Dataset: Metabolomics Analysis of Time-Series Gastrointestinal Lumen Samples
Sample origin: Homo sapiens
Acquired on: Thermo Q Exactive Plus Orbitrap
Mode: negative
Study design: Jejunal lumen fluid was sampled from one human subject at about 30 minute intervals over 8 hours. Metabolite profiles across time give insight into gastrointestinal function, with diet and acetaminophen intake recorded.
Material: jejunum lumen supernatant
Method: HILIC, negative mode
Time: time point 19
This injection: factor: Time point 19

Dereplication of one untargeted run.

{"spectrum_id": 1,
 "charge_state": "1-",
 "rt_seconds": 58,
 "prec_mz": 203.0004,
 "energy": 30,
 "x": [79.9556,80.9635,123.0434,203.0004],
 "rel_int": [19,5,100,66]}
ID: C7H7O5S-; most likely C7H8O5S as [M-H]-. No structure assigned. Likely class: Organic sulfuric acids and derivatives. (p = 1.00).
Annotated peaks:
  80.9635: HO3S-
  123.0434: C7H7O2- (loss of SO3)
  203.0004: C7H7O5S- (precursor)

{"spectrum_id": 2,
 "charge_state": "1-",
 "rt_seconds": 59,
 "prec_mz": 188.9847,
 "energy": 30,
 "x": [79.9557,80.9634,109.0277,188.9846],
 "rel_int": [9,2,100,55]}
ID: The ion is C6H5O5S-. (p = 1.00).
Annotated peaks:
  109.0277: C6H5O2- (loss of SO3)
  188.9846: C6H5O5S- (precursor)

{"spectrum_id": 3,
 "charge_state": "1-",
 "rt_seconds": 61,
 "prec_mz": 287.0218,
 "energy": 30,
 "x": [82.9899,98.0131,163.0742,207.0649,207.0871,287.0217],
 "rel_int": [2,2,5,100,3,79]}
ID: C11H11O7S-; most likely C11H12O7S as [M-H]-. No structure assigned. (p = 0.99).
Possible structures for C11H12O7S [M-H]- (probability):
  O=C1CCC(Cc2ccc(OS(=O)(=O)O)c(O)c2)O1, p=0.22
  O=C1CCC(Cc2ccc(O)c(OS(=O)(=O)O)c2)O1, p=0.12
  other, p=0.66
Annotated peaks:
  163.0742: C10H11O2-
  207.0649: C11H11O4- (loss of SO3)
  287.0217: C11H11O7S- (precursor)

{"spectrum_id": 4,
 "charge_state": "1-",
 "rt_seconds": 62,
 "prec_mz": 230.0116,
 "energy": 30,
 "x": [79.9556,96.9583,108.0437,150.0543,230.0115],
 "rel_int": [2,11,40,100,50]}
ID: C8H8NO5S-; most likely C8H9NO5S as [M-H]-. No structure assigned. (p = 0.98).
Possible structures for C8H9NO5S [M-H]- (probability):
  (3-acetamidophenyl) hydrogen sulfate, CC(=O)Nc1cccc(OS(=O)(=O)O)c1, p=0.10
  Captan SO3, O=C1N=C(OS(=O)(=O)O)C2CC=CCC12, p=0.06
  NC(=O)Cc1cccc(OS(=O)(=O)O)c1 (in silico), p=0.05
  other, p=0.79
Annotated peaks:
  96.9583: HO4S-
  108.0437: C6H6NO-
  150.0543: C8H8NO2- (loss of SO3)
  230.0115: C8H8NO5S- (precursor)

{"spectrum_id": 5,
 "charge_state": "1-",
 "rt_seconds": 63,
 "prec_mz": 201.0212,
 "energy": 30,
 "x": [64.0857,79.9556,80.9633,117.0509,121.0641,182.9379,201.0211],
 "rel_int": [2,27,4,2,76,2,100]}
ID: C8H9O4S-; most likely C8H10O4S as [M-H]-. No structure assigned. Likely class: Organic sulfuric acids and derivatives. (p = 0.88).
Possible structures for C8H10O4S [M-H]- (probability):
  4-ethylphenyl hydrogen sulfate, CCc1ccc(OS(=O)(=O)O)cc1, p=0.20
  3-ethylphenyl sulfate, CCc1cccc(OS(=O)(=O)O)c1, p=0.05
  2,5-dimethylphenyl hydrogen sulfate, Cc1ccc(C)c(OS(=O)(=O)O)c1, p=0.03
  other, p=0.72
Annotated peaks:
  80.9633: HO3S-
  121.0641: C8H9O- (loss of SO3)
  201.0211: C8H9O4S- (precursor)

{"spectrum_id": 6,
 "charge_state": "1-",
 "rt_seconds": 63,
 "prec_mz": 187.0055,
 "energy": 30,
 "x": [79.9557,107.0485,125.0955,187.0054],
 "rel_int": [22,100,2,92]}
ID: C7H7O4S-; most likely C7H8O4S as [M-H]-. No structure assigned. Likely class: Organic sulfuric acids and derivatives. (p = 1.00).
Possible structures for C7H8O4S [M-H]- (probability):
  p-Cresol sulfate, Cc1ccc(OS(=O)(=O)O)cc1, p=0.31
  (3-methylphenyl) hydrogen sulfate, Cc1cccc(OS(=O)(=O)O)c1, p=0.10
  o-cresol sulfate, Cc1ccccc1OS(=O)(=O)O, p=0.08
  other, p=0.51
Annotated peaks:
  107.0485: C7H7O- (loss of SO3)
  187.0054: C7H7O4S- (precursor)

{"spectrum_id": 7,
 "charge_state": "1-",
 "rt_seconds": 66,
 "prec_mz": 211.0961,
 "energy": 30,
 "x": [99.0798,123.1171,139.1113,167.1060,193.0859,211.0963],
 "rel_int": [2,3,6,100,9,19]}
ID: Ion formula probably C11H15O4-. (p = 0.63).
Possible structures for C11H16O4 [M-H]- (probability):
  Methylenolactocin, C=C1C(=O)OC(CCCCC)C1C(=O)O, p=0.16
  4-pentyl-3,3a,4,6a-tetrahydrofuro[2,3-c]furan-2,6-dione, CCCCCC1OC(=O)C2OC(=O)CC12, p=0.07
  other, p=0.77
Annotated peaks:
  139.1113: C9H15O- (loss of C2O3)
  167.1060: C10H15O2- (loss of CO2)
  193.0859: C11H13O3- (loss of H2O)
  211.0963: C11H15O4- (precursor)

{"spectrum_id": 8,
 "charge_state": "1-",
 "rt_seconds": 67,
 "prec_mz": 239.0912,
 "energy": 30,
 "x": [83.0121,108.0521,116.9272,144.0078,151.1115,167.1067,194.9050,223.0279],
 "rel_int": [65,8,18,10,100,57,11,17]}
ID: C12H15O5-; most likely C12H16O5 as [M-H]-. No structure assigned. (p = 0.96).
Annotated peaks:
  83.0121: C4H3O2-
  151.1115: C10H15O- (loss of C2O4)
  167.1067: C10H15O2- (loss of C2O3)

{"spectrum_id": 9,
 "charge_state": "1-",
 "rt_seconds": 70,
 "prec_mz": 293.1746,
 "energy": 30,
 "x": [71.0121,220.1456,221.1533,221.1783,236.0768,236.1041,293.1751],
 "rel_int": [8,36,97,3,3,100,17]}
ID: C17H25O4-; most likely C17H26O4 as [M-H]-. No structure assigned. (p = 0.99).
Possible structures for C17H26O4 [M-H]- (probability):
  CC(C)(C)C1=CC(O)(CCC(=O)O)C=C(C(C)(C)C)C1=O, p=0.37
  CCOC(=O)C1=CC(O)(C(C)(C)C)C(=O)C(C(C)(C)C)=C1, p=0.04
  (3,5-ditert-butyl-4-hydroxyphenyl) 3-hydroxypropanoate, CC(C)(C)c1cc(OC(=O)CCO)cc(C(C)(C)C)c1O, p=0.04
  other, p=0.55
Annotated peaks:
  71.0121: C3H3O2-
  221.1533: C14H21O2- (loss of C3H4O2)
  293.1751: C17H25O4- (precursor)

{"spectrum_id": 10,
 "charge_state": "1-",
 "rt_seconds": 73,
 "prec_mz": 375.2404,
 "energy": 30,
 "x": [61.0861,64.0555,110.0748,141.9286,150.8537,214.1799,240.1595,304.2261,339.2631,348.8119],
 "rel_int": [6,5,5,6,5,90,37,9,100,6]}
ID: C19H36ClN2O3-; most likely C19H36N2O3 as [M+Cl]-. No structure assigned. (p = 0.98).
Possible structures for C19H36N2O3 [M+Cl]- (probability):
  CUDA (internal standard), O=C(O)CCCCCCCCCCCNC(=O)NC1CCCCC1, p=0.08
  CCC=CCCNC(=O)NCCCCCCCCCCCC(=O)O (in silico), p=0.03
  other, p=0.89
Annotated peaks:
  214.1799: C12H24NO2-
  240.1595: C13H22NO3-
  339.2631: C19H35N2O3- (loss of HCl)

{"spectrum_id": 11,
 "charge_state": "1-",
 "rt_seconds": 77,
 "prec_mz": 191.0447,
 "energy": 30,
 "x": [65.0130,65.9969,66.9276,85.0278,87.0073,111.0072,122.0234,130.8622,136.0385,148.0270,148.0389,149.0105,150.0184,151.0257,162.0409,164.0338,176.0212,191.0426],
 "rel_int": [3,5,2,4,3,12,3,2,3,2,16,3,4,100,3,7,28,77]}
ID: Level 4: C9H8N2O3 | [M-H]-.
Annotated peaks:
  65.9969: C3NO-
  111.0072: C5H3O3- (loss of C4H4N2)
  148.0389: C8H6NO2- (loss of HNCO)
  164.0338: C8H6NO3- (loss of HCN)
  191.0426: C9H7N2O3- (precursor)

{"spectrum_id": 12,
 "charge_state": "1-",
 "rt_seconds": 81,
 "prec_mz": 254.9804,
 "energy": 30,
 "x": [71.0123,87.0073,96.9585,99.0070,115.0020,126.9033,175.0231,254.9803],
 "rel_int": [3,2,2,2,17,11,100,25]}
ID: C6H7O9S-; most likely C6H8O9S as [M-H]-. No structure assigned. (p = 0.98).
Possible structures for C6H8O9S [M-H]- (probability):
  ascorbic acid 2-sulfate, O=C1OC(C(O)CO)C(O)=C1OS(=O)(=O)O, p=0.24
  Ascorbic acid 3-sulfate, O=C1OC(C(O)CO)C(OS(=O)(=O)O)=C1O, p=0.08
  other, p=0.68
Annotated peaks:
  115.0020: C4H3O4-
  175.0231: C6H7O6- (loss of SO3)
  254.9803: C6H7O9S- (precursor)

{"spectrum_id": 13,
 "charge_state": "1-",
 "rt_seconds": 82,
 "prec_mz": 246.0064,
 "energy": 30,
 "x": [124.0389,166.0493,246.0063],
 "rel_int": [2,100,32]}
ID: C8H8NO6S-; most likely C8H9NO6S as [M-H]-. No structure assigned. Likely class: Organic sulfuric acids and derivatives. (p = 1.00).
Annotated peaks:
  166.0493: C8H8NO3- (loss of SO3)
  246.0063: C8H8NO6S- (precursor)

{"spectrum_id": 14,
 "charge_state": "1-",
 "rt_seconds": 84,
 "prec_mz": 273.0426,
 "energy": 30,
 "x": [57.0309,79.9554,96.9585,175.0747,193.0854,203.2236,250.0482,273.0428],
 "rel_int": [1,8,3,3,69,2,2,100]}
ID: C11H13O6S-; most likely C11H14O6S as [M-H]-. No structure assigned. Likely class: Organic sulfuric acids and derivatives. (p = 0.99).
Possible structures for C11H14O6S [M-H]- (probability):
  [4-(4-hydroxybut-1-enyl)-2-methoxyphenyl] hydrogen sulfate, COc1cc(C=CCCO)ccc1OS(=O)(=O)O, p=0.11
  COc1cc(C=CC(C)O)ccc1OS(=O)(=O)O (in silico), p=0.06
  other, p=0.83
Annotated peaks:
  96.9585: HO4S-
  175.0747: C11H11O2- (loss of H2O4S)
  193.0854: C11H13O3- (loss of SO3)
  273.0428: C11H13O6S- (precursor)

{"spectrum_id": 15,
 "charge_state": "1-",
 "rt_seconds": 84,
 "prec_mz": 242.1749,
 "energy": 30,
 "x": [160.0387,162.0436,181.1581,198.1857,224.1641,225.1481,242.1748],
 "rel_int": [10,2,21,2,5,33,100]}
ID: The ion is C13H24NO3-. Likely class: Fatty Acyls. (p = 1.00).
Annotated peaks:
  181.1581: C12H21O- (loss of CH3NO2)
  198.1857: C12H24NO- (loss of CO2)
  224.1641: C13H22NO2- (loss of H2O)
  225.1481: C13H21O3- (loss of NH3)
  242.1748: C13H24NO3- (precursor)

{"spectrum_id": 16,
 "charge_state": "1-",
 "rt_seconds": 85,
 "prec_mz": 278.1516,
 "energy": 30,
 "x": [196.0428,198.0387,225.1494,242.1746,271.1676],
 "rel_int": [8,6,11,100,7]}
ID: C13H25ClNO3-; most likely C13H25NO3 as [M+Cl]-. No structure assigned. Likely class: Fatty Acyls. Another ion of the same compound would help confirm this. (p = 0.93).
Annotated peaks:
  242.1746: C13H24NO3- (loss of HCl)

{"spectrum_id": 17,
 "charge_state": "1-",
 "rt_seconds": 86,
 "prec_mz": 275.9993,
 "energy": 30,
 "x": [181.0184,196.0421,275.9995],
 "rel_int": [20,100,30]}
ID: C9H10NO5S2-; most likely C9H11NO5S2 as [M-H]-. No structure assigned. (p = 0.99).
Possible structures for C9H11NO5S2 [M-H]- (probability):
  3-(methylthio)acetaminophen sulfate, CSc1cc(NC(C)=O)ccc1OS(=O)(=O)O, p=0.18
  other, p=0.82
Annotated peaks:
  196.0421: C9H10NO2S- (loss of SO3)
  275.9995: C9H10NO5S2- (precursor)

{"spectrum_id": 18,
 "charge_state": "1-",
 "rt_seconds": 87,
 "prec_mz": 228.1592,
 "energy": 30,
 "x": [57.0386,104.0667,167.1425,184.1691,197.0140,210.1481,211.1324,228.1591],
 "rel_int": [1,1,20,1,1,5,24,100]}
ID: C12H22NO3-; most likely C12H23NO3 as [M-H]-. No structure assigned. Likely class: Fatty Acyls. (p = 1.00).
Possible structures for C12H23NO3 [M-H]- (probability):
  12-amino-12-oxododecanoic acid, NC(=O)CCCCCCCCCCC(=O)O (in silico), p=0.12
  other, p=0.88
Annotated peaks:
  167.1425: C11H19O- (loss of CH3NO2)
  184.1691: C11H22NO- (loss of CO2)
  210.1481: C12H20NO2- (loss of H2O)
  211.1324: C12H19O3- (loss of NH3)
  228.1591: C12H22NO3- (precursor)
